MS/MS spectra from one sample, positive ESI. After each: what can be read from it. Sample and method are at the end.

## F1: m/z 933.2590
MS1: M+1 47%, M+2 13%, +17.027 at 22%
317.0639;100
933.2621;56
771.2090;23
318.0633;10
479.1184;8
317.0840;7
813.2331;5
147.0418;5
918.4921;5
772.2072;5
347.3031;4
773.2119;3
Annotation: Petunidin-3-coumaroyl rutinoside-5-glucoside, C43H49O23, [M]+, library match (level 2). SMILES COc1cc(-c2[o+]c3cc(O)cc(OC4OC(CO)C(O)C(O)C4O)c3cc2OC2OC(COC3OC(C)C(OC(=O)C=Cc4ccc(O)cc4)C(O)C3O)C(O)C(O)C2O)cc(O)c1O Regioisomers cannot be ruled out by MS2. (Phenylpropanoids and polyketides / Flavonoids). Retention 4.4 min. Collision energy 10.
Fragment ions: 933.2621 = C43H49O23+ (precursor); 771.2090 = C37H39O18+ loss of C6H10O5; 479.1184 = C22H23O12+; 317.0639 = C16H13O7+

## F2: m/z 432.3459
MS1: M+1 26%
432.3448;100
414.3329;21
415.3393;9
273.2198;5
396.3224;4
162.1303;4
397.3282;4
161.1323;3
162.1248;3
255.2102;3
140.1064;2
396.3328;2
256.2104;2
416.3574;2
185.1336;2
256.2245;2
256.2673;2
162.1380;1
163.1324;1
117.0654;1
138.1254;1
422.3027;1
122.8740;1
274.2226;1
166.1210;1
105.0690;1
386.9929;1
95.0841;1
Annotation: C27H46NO3+; most likely C27H45NO3 as [M+H]+. No structure assigned. Class: Steroids and steroid derivatives. Retention 4.6 min. Collision energy 10.
Fragment ions: 432.3448 = C27H46NO3+ (precursor); 414.3329 = C27H44NO2+ loss of H2O; 396.3224 = C27H42NO+ loss of 2 H2O; 273.2198 = C19H29O+ loss of C8H17NO2; 256.2245 = C15H30NO2+ loss of C12H16O; 255.2102 = C19H27+ loss of C8H19NO3; 166.1210 = C10H16NO+; 161.1323 = C12H17+; 140.1064 = C8H14NO+; 105.0690 = C8H9+; 95.0841 = C7H11+

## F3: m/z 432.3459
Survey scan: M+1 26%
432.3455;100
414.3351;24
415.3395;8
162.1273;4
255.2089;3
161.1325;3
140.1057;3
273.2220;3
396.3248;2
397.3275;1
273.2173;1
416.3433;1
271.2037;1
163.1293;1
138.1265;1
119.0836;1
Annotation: Ion formula C27H46NO3+; adduct and structure open. Class: Steroids and steroid derivatives. Retention 4.6 min. Collision energy 10.
Fragment ions: 432.3455 = C27H46NO3+ (precursor); 414.3351 = C27H44NO2+ loss of H2O; 396.3248 = C27H42NO+ loss of 2 H2O; 273.2220 = C19H29O+ loss of C8H17NO2; 255.2089 = C19H27+ loss of C8H19NO3; 162.1273 = C11H16N+; 161.1325 = C12H17+; 140.1057 = C8H14NO+

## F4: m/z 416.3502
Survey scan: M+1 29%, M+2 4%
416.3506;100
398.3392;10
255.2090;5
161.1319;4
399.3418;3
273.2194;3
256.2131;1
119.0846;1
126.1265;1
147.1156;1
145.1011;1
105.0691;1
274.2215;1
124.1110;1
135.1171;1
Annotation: Tomatidine, C27H45NO2, [M+H]+, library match (level 2). SMILES C1C(O)CCC2(C)C1CCC1C2CCC2(C)C1CC1OC3(CCC(C)CN3)C(C)C12. Belongs to Lipids and lipid-like molecules / Steroids and steroid derivatives. Retention 4.9 min. Collision energy 10.
Fragment ions: 416.3506 = C27H46NO2+ (precursor); 398.3392 = C27H44NO+ loss of H2O; 273.2194 = C19H29O+ loss of C8H17NO; 255.2090 = C19H27+ loss of C8H19NO2; 161.1319 = C12H17+

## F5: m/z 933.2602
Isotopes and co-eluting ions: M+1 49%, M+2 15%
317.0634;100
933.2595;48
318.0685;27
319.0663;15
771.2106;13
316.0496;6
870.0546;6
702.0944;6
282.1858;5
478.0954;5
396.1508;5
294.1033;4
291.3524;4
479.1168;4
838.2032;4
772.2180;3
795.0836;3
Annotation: Tentative: Petunidin-3-coumaroyl rutinoside-5-glucoside (C43H49O23, [M]+), COc1cc(-c2[o+]c3cc(O)cc(OC4OC(CO)C(O)C(O)C4O)c3cc2OC2OC(COC3OC(C)C(OC(=O)C=Cc4ccc(O)cc4)C(O)C3O)C(O)C(O)C2O)cc(O)c1O, or a close isomer. Retention 4.4 min. Collision energy 10.
Fragment ions: 933.2595 = C43H49O23+ (precursor); 771.2106 = C37H39O18+ loss of C6H10O5; 479.1168 = C22H23O12+; 317.0634 = C16H13O7+

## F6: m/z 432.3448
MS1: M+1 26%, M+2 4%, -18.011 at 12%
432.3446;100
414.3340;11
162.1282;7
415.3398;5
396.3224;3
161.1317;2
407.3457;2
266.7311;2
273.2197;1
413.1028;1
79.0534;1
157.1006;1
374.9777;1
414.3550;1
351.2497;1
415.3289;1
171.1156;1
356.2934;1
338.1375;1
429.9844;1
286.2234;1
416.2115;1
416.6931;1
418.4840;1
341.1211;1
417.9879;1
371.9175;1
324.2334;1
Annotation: Ion formula C27H46NO3+; adduct and structure open. Retention 4.5 min. Collision energy 10.
Fragment ions: 432.3446 = C27H46NO3+ (precursor); 414.3340 = C27H44NO2+ loss of H2O; 396.3224 = C27H42NO+ loss of 2 H2O; 356.2934 = C24H38NO+ loss of C3H8O2; 273.2197 = C19H29O+ loss of C8H17NO2; 171.1156 = C13H15+; 162.1282 = C11H16N+; 161.1317 = C12H17+; 157.1006 = C12H13+; 79.0534 = C6H7+

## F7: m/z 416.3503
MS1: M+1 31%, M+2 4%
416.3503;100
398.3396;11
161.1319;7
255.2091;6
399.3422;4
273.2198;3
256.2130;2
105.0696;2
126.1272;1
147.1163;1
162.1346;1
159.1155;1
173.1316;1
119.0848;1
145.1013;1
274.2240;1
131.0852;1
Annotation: Level 3: C27H45NO2 | [M+H]+ | Tomatidine or isomer | CC1CCC2(NC1)OC1CC3C4CCC5CC(O)CCC5(C)C4CCC3(C)C1C2C. Class: Lipids and lipid-like molecules > Steroids and steroid derivatives. Retention 5.0 min. Collision energy 10.
Fragment ions: 416.3503 = C27H46NO2+ (precursor); 398.3396 = C27H44NO+ loss of H2O; 273.2198 = C19H29O+ loss of C8H17NO; 255.2091 = C19H27+ loss of C8H19NO2; 173.1316 = C13H17+; 161.1319 = C12H17+; 159.1155 = C12H15+; 147.1163 = C11H15+; 145.1013 = C11H13+; 131.0852 = C10H11+; 126.1272 = C8H16N+

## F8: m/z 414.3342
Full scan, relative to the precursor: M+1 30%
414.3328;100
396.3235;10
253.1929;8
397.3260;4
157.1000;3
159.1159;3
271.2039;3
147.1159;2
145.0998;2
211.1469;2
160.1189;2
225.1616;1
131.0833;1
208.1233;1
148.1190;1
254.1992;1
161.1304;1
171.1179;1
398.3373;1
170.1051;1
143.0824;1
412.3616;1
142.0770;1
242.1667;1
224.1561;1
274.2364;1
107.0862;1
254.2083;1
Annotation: Ion formula C27H44NO2+; adduct and structure open. Class: Steroids and steroid derivatives. May be an in-source fragment. Retention 4.9 min. Collision energy 10.
Fragment ions: 414.3328 = C27H44NO2+ (precursor); 396.3235 = C27H42NO+ loss of H2O; 271.2039 = C19H27O+ loss of C8H17NO; 253.1929 = C19H25+ loss of C8H19NO2; 225.1616 = C17H21+ loss of C10H23NO2; 211.1469 = C16H19+; 208.1233 = C16H16+•; 159.1159 = C12H15+; 157.1000 = C12H13+; 147.1159 = C11H15+; 145.0998 = C11H13+; 107.0862 = C8H11+

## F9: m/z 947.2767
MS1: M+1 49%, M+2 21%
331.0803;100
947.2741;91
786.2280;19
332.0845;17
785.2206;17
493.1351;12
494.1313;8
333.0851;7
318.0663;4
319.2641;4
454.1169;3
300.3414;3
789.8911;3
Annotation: C44H51O23+; most likely C44H51O23 as [M]+. No structure assigned. Retention 4.4 min. Collision energy 10.
Structure candidates for C44H51O23 [M]+, most likely first: Malvidin-3-(p-coumaroyl)-rutinoside-5-glucoside, COc1cc(-c2[o+]c3cc(O)cc(OC4OC(CO)C(O)C(O)C4O)c3cc2OC2OC(COC3OC(C)C(OC(=O)C=Cc4ccc(O)cc4)C(O)C3O)C(O)C(O)C2O)cc(OC)c1O (0.52); COc1cc(-c2[o+]c3cc(O)cc(OC4OC(CO)C(O)C(O)C4O)c3cc2OC2OC(COC3OC(C)C(O)C(O)C3O)C(O)C(OC(=O)C=Cc3ccc(O)cc3)C2O)cc(OC)c1O (0.04); none of these (0.44)
Fragment ions: 947.2741 = C44H51O23+ (precursor); 785.2206 = C38H41O18+ loss of C6H10O5; 331.0803 = C17H15O7+

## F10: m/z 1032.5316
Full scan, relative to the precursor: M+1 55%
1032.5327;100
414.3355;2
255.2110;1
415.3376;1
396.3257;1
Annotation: Ion formula C50H82NO21+; adduct and structure open. Retention 4.7 min. Collision energy 10.
Fragment ions: 1032.5327 = C50H82NO21+ (precursor); 414.3355 = C27H44NO2+; 396.3257 = C27H42NO+; 255.2110 = C19H27+

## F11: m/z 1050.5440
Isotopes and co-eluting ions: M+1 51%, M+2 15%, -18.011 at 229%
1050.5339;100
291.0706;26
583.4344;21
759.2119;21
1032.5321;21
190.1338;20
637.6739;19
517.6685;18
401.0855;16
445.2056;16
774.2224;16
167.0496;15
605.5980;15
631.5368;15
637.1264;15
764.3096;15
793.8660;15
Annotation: Ion formula C50H84NO22+; adduct and structure open. Another ion of the same compound would help confirm this. Retention 4.9 min. Collision energy 10.
Fragment ions: 1050.5339 = C50H84NO22+ (precursor); 1032.5321 = C50H82NO21+ loss of H2O; 764.3096 = C34H52O19+•; 637.1264 = C24H29O20+; 583.4344 = C37H59O5+; 445.2056 = C21H33O10+; 401.0855 = C20H17O9+; 291.0706 = C11H15O9+; 190.1338 = C13H18O+•; 167.0496 = C12H7O+

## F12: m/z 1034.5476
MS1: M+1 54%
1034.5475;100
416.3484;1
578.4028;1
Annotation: [M+H]+ of C50H83NO21: Tomatine, CC1CCC2(NC1)OC1CC3C4CCC5CC(OC6OC(CO)C(OC7OC(CO)C(O)C(OC8OCC(O)C(O)C8O)C7OC7OC(CO)C(O)C(O)C7O)C(O)C6O)CCC5(C)C4CCC3(C)C1C2C, or an isomer much like it. Retention 4.9 min. Collision energy 10.
Structure candidates for C50H83NO21 [M+H]+, most likely first: Tomatine, CC1CCC2(NC1)OC1CC3C4CCC5CC(OC6OC(CO)C(OC7OC(CO)C(O)C(OC8OCC(O)C(O)C8O)C7OC7OC(CO)C(O)C(O)C7O)C(O)C6O)CCC5(C)C4CCC3(C)C1C2C (0.40); none of these (0.60)
Fragment ions: 1034.5475 = C50H84NO21+ (precursor); 578.4028 = C33H56NO7+

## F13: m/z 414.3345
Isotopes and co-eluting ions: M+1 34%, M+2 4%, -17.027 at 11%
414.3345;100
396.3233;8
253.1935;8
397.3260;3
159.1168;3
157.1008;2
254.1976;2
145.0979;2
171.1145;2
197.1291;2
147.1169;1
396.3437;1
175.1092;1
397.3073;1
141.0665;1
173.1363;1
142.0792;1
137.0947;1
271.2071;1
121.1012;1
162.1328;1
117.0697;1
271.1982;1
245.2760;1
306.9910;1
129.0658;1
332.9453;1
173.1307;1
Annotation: Ion formula C27H44NO2+; adduct and structure open. Class: Steroids and steroid derivatives. May be an in-source fragment. Retention 4.9 min. Collision energy 10.
Fragment ions: 414.3345 = C27H44NO2+ (precursor); 397.3073 = C27H41O2+ loss of NH3; 396.3233 = C27H42NO+ loss of H2O; 253.1935 = C19H25+ loss of C8H19NO2; 173.1307 = C13H17+; 159.1168 = C12H15+; 157.1008 = C12H13+; 147.1169 = C11H15+; 137.0947 = C9H13O+; 121.1012 = C9H13+; 117.0697 = C9H9+

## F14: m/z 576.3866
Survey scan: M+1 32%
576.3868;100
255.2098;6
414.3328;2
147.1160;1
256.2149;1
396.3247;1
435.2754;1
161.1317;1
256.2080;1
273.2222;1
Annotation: C33H54NO7+; most likely C33H53NO7 as [M+H]+. No structure assigned. Retention 4.7 min. Collision energy 10.
Fragment ions: 576.3868 = C33H54NO7+ (precursor); 435.2754 = C25H39O6+ loss of C8H15NO; 396.3247 = C27H42NO+ loss of C6H12O6; 273.2222 = C19H29O+; 255.2098 = C19H27+; 161.1317 = C12H17+; 147.1160 = C11H15+

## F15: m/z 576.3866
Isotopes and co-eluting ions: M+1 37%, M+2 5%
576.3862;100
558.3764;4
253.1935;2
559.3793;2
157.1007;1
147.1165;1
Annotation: C33H54NO7+; most likely C33H53NO7 as [M+H]+. No structure assigned. Class: Steroids and steroid derivatives. Retention 4.9 min. Collision energy 10.
Structure candidates for C33H53NO7 [M+H]+, most likely first: 3beta-{O-glucopyranosyloxy}-22alphaN-spirosol-5-ene, CC1CCC2(NC1)OC1CC3C4CC=C5CC(OC6OC(CO)C(O)C(O)C6O)CCC5(C)C4CCC3(C)C1C2C (0.45); CC1CCC2(NC1)OC1CC3C4CC=C5CC(OC6C(O)C(O)OC(CO)C6O)CCC5(C)C4CCC3(C)C1C2C (in silico) (0.05); CC1CC(O)C2C(C)C3C(CC4C5CC=C6CC(OC7OC(CO)C(O)C(O)C7O)CCC6(C)C5CCC43C)N2C1 (0.05); none of these (0.45)
Fragment ions: 576.3862 = C33H54NO7+ (precursor); 558.3764 = C33H52NO6+ loss of H2O; 253.1935 = C19H25+; 157.1007 = C12H13+; 147.1165 = C11H15+

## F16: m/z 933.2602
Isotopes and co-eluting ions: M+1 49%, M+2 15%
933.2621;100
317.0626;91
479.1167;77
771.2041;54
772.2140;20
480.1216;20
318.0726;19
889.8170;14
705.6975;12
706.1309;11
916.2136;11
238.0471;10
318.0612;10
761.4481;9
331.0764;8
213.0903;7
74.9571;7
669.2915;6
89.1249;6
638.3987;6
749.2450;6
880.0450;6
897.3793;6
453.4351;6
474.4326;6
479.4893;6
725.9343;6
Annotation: C43H49O23, [M]+: Petunidin-3-coumaroyl rutinoside-5-glucoside or an isomer (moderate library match). COc1cc(-c2[o+]c3cc(O)cc(OC4OC(CO)C(O)C(O)C4O)c3cc2OC2OC(COC3OC(C)C(OC(=O)C=Cc4ccc(O)cc4)C(O)C3O)C(O)C(O)C2O)cc(O)c1O. Retention 4.4 min. Collision energy 10.
Fragment ions: 933.2621 = C43H49O23+ (precursor); 772.2140 = C37H40O18+•; 479.1167 = C22H23O12+; 318.0726 = C16H14O7+•; 317.0626 = C16H13O7+

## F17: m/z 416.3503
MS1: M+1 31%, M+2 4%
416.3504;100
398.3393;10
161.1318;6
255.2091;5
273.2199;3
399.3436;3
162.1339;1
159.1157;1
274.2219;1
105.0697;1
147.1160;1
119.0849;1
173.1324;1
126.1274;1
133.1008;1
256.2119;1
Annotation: Formula C27H45NO2, ion [M+H]+. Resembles Tomatidine (CC1CCC2(NC1)OC1CC3C4CCC5CC(O)CCC5(C)C4CCC3(C)C1C2C) but not peak for peak; possibly an isomer. Class: Lipids and lipid-like molecules > Steroids and steroid derivatives. Retention 5.0 min. Collision energy 10.
Fragment ions: 416.3504 = C27H46NO2+ (precursor); 398.3393 = C27H44NO+ loss of H2O; 273.2199 = C19H29O+ loss of C8H17NO; 255.2091 = C19H27+ loss of C8H19NO2; 173.1324 = C13H17+; 161.1318 = C12H17+; 159.1157 = C12H15+; 147.1160 = C11H15+; 133.1008 = C10H13+; 126.1274 = C8H16N+

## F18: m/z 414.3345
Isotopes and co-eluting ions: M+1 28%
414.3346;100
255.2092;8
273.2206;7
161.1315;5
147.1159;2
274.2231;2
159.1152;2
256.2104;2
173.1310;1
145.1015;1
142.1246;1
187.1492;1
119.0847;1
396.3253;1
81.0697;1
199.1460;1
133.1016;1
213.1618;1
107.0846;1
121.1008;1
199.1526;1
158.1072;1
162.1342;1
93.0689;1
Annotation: Ion formula C27H44NO2+; adduct and structure open. Class: Steroids and steroid derivatives. May be an in-source fragment. Retention 4.7 min. Collision energy 10.
Fragment ions: 414.3346 = C27H44NO2+ (precursor); 396.3253 = C27H42NO+ loss of H2O; 273.2206 = C19H29O+ loss of C8H15NO; 255.2092 = C19H27+ loss of C8H17NO2; 213.1618 = C16H21+; 199.1460 = C15H19+; 173.1310 = C13H17+; 161.1315 = C12H17+; 159.1152 = C12H15+; 147.1159 = C11H15+; 145.1015 = C11H13+; 133.1016 = C10H13+; 121.1008 = C9H13+; 119.0847 = C9H11+; 107.0846 = C8H11+; 93.0689 = C7H9+; 81.0697 = C6H9+

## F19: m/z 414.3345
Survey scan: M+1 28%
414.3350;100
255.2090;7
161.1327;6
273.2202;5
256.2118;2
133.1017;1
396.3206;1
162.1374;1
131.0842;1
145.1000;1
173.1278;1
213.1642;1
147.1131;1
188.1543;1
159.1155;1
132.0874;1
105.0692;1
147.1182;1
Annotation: Ion formula C27H44NO2+; adduct and structure open. Class: Steroids and steroid derivatives. May be an in-source fragment. Retention 4.7 min. Collision energy 10.
Fragment ions: 414.3350 = C27H44NO2+ (precursor); 273.2202 = C19H29O+ loss of C8H15NO; 255.2090 = C19H27+ loss of C8H17NO2; 213.1642 = C16H21+; 161.1327 = C12H17+; 159.1155 = C12H15+; 145.1000 = C11H13+; 133.1017 = C10H13+; 131.0842 = C10H11+; 105.0692 = C8H9+

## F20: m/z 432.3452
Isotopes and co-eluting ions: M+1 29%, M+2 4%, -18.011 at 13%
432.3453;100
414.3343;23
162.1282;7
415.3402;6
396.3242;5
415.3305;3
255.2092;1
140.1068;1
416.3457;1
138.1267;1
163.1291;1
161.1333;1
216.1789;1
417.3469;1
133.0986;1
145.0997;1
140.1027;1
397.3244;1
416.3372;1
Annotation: C27H46NO3+; most likely C27H45NO3 as [M+H]+. No structure assigned. Retention 4.5 min. Collision energy 10.
Fragment ions: 432.3453 = C27H46NO3+ (precursor); 414.3343 = C27H44NO2+ loss of H2O; 396.3242 = C27H42NO+ loss of 2 H2O; 255.2092 = C19H27+ loss of C8H19NO3; 162.1282 = C11H16N+; 140.1068 = C8H14NO+; 138.1267 = C9H16N+

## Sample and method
Acquired on: Waters SYNAPT G2-S
